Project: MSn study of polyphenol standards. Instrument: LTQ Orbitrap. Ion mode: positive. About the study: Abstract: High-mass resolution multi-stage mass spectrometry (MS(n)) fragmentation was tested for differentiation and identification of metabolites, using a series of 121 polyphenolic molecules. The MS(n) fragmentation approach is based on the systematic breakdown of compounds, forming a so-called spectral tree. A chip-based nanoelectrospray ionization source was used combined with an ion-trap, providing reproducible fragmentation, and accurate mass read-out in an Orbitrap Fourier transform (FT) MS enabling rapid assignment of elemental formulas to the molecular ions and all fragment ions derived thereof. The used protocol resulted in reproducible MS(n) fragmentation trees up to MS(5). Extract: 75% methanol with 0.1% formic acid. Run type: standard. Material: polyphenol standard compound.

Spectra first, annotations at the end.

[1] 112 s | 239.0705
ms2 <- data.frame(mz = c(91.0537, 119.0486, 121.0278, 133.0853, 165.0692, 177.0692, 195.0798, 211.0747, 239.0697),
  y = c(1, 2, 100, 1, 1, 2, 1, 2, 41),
  annotation = c("C7H7+", "C8H7O+", "C7H5O2+", NA, "C13H9+", "C14H9+", NA, "C14H11O2+", "C15H11O3+ precursor"))
[2] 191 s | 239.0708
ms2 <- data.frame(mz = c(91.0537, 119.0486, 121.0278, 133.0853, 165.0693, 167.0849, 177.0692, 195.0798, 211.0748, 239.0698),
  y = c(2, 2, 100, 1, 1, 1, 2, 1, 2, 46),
  annotation = c("C7H7+", "C8H7O+", "C7H5O2+", NA, "C13H9+", NA, "C14H9+", NA, "C14H11O2+", "C15H11O3+ precursor"))

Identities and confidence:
1 (239.0705): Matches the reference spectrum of 2'-hydroxyflavone. Formula C15H10O3, ion [M+H]+, structure O=c1cc(-c2ccccc2O)oc2ccccc12. (Phenylpropanoids and polyketides > Flavonoids)
2 (239.0708): Neutral formula C15H10O3 ([M+H]+); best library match 2'-hydroxyflavone, SMILES O=c1cc(-c2ccccc2O)oc2ccccc12. Class: Phenylpropanoids and polyketides > Flavonoids.
